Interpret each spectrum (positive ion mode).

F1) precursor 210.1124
154.050 999 C7H8NO3+ loss of C4H8
112.039 175 C5H6NO2+ loss of C6H10O
168.065 135 C8H10NO3+ loss of C3H6
210.113 95 precursor
182.081 55 C9H12NO3+ loss of C2H4
150.055 49 C8H8NO2+ loss of C3H8O
155.053 44
168.102 43 C9H14NO2+ loss of C2H2O
181.101 35
167.086 29
151.039 25
84.044 25
169.102 25
169.050 23
135.044 23
192.102 22
Annotation: Ion formula C11H16NO3+; adduct and structure open. Confidence 1.00. RT = 5.9 min

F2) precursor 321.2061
141.055 999 C7H9O3+
81.070 184 C6H9+
95.086 143 C7H11+
67.054 137 C5H7+
288.168 137
321.206 135 precursor
163.148 120 C12H19+
125.023 113 C6H5O3+
302.147 94
121.101 90 C9H13+
93.070 79 C7H9+
107.086 72 C8H11+
60.045 68
153.055 58 C8H9O3+
109.101 56 C8H13+
79.054 49 C6H7+
83.086 47 C6H11+
303.195 47 C19H27O3+ loss of H2O
165.055 47 C9H9O3+
247.092 45
69.070 41 C5H9+
166.058 37
55.055 37
258.157 36
142.058 36
97.101 31
303.153 30
289.170 27
167.071 26
169.050 26
135.117 25
197.044 25
95.049 24
207.102 23
123.117 23
246.086 22
Annotation: Ion formula C19H29O4+; adduct and structure open. Confidence 0.98. RT = 6.0 min

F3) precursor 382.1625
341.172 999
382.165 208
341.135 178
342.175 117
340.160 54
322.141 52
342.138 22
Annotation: Unassigned. RT = 6.0 min

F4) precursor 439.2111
439.211 999 precursor
69.070 326 C5H9+
107.049 130 C7H7O+
163.112 122 C11H15O+
174.068 120 C11H10O2+•
367.227 93 C24H31O3+ loss of C2O3
173.060 72 C11H9O2+
121.065 57 C8H9O+
93.070 43 C7H9+
121.101 40 C9H13+
351.196 38 C23H27O3+ loss of C3H4O3
81.070 38 C6H9+
203.107 33 C13H15O2+
107.086 31 C8H11+
145.065 31 C10H9O+
149.132 29 C11H17+
395.179 27
187.076 25 C12H11O2+
67.054 23 C5H7+
323.201 22 C22H27O2+
145.101 22 C11H13+
259.096 22 C15H15O4+
231.102 21 C14H15O3+
79.054 20 C6H7+
368.230 19
95.049 19 C6H7O+
95.086 18 C7H11+
135.117 18 C10H15+
230.080 18
109.101 18 C8H13+
105.070 17 C8H9+
232.109 16
285.112 15 C17H17O4+
215.070 14 C13H11O3+
213.091 14 C14H13O2+
147.117 14 C11H15+
Annotation: Ion C26H31O6+, likely [M+H]+ of C26H30O6; structure open. Confidence 0.92. RT = 6.0 min.
Candidates for C26H30O6 [M+H]+, with the chance of each: CCC(C)C=CC=CC=CC(=O)C=C(O)C1=C2CC3=C(COC(C)C3)C(=O)C2(C)OC1=O (in silico), p=0.10; something else, p=0.90

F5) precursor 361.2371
189.164 999 C14H21+
109.101 920 C8H13+
317.174 817 C19H25O4+ loss of C3H8
123.044 802 C7H7O2+
95.049 752 C6H7O+
343.227 689 C22H31O3+ loss of H2O
147.117 485 C11H15+
311.200 459 C21H27O2+ loss of CH6O2
81.070 455 C6H9+
145.101 450 C11H13+
187.148 440 C14H19+
119.086 402 C9H11+
155.070 400 C8H11O3+
133.101 388 C10H13+
107.086 378 C8H11+
300.160 373
283.206 344 C20H27O+ loss of C2H6O3
95.086 343 C7H11+
301.215 314
69.070 294 C5H9+
329.211 290 C21H29O3+ loss of CH4O
293.190 289 C21H25O+ loss of CH8O3
105.070 289 C8H9+
67.054 274 C5H7+
121.101 269 C9H13+
135.117 260 C10H15+
159.117 245 C12H15+
325.216 240 C22H29O2+ loss of 2 H2O
86.060 239
301.143 226
201.127 215 C14H17O+
125.060 213 C7H9O2+
93.070 210 C7H9+
157.101 209 C12H13+
111.044 191 C6H7O2+
201.164 191 C15H21+
Annotation: Ion formula C22H33O4+; adduct and structure open. Likely class: Prenol lipids. Confidence 1.00. RT = 6.0 min

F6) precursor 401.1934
341.172 999 C19H26NaO4+ loss of C2H4O2
401.194 510 precursor
111.044 493 C6H7O2+
201.164 177 C15H21+
281.151 172 C17H22NaO2+
259.169 145 C17H23O2+
342.176 141
319.190 79 C19H27O4+ loss of C2H3NaO2
196.097 77
145.101 71 C11H13+
105.070 58 C8H9+
188.055 47
107.086 46 C8H11+
81.070 41 C6H9+
84.044 41
202.167 40
231.211 36
178.086 35
152.034 35
159.117 34
95.086 30
147.117 30
382.237 29
93.070 29
282.155 26
133.101 26
229.195 25
109.101 24
152.071 24
119.086 24
79.054 23
121.101 23
144.066 22
112.047 21
199.149 21
91.054 21
Annotation: Ion C21H30NaO6+, likely [M+Na]+ of C21H30O6; structure open. Confidence 0.98. RT = 6.1 min

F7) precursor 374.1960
374.196 999 precursor
346.201 191 C20H28NO4+ loss of CO
332.185 182 C19H26NO4+ loss of C2H2O
314.175 96 C19H24NO3+ loss of C2H4O2
182.045 84 C8H8NO4+
87.044 75 C4H7O2+
135.117 37 C10H15+
149.132 35 C11H17+
347.205 27
333.189 24
304.191 17 C18H26NO3+ loss of C3H2O2
93.070 16 C7H9+
259.121 15
107.086 14 C8H11+
356.185 13 C21H26NO4+ loss of H2O
192.066 12 C10H10NO3+
315.178 12
154.050 12 C7H8NO3+
180.065 11 C9H10NO3+
222.076 11 C11H12NO4+
319.141 10
81.070 9 C6H9+
210.076 8 C10H12NO4+
196.060 8 C9H10NO4+
252.087 8 C12H14NO5+
224.092 8 C11H14NO4+
79.054 7
198.076 6
67.054 6
286.180 6
306.134 5
Annotation: Ion C21H28NO5+, likely [M+H]+ of C21H27NO5; structure open. Confidence 0.95. RT = 6.1 min.
Candidates for C21H27NO5 [M+H]+, with the chance of each: CC(=O)OCCNc1cc(C2C(C)C=CC3CCCCC32)oc(=O)c1C=O (in silico), p=0.13; something else, p=0.87

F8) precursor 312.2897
294.279 999 C19H36NO+ loss of H2O
86.060 758 C4H8NO+
95.086 239 C7H11+
69.070 196 C5H9+
81.070 181 C6H9+
295.282 130
109.101 130 C8H13+
83.086 128 C6H11+
264.269 109 C18H34N+ loss of CH4O2
67.054 99 C5H7+
133.101 97 C10H13+
276.268 97 C19H34N+ loss of 2 H2O
97.101 96 C7H13+
56.050 89 C3H6N+
105.070 88 C8H9+
57.070 82 C4H9+
79.054 80 C6H7+
93.070 77 C7H9+
147.117 73 C11H15+
119.086 71 C9H11+
107.086 67 C8H11+
55.055 66 C4H7+
91.054 63 C7H7+
68.050 61 C4H6N+
121.101 58 C9H13+
259.242 52 C19H31+ loss of 2 H2O + NH3
135.117 50 C10H15+
71.086 48 C5H11+
123.117 47 C9H15+
111.117 43 C8H15+
100.076 42 C5H10NO+
60.045 37
161.133 36
94.065 32
114.091 30
82.065 30
Annotation: Ion formula C19H38NO2+; adduct and structure open. Confidence 1.00. RT = 6.1 min

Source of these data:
Species: Alternaria
Mass spectrometer: Q Exactive
Study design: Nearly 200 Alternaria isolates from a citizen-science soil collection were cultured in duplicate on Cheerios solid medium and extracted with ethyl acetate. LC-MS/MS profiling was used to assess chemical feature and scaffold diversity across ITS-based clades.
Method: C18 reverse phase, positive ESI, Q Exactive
Material: fungal culture extract
Time: 3 weeks
Extract: ethyl acetate
Project: Chemical and Genetic Fungal Diversity
Tags: LCMS, ALTERNARIA
MassIVE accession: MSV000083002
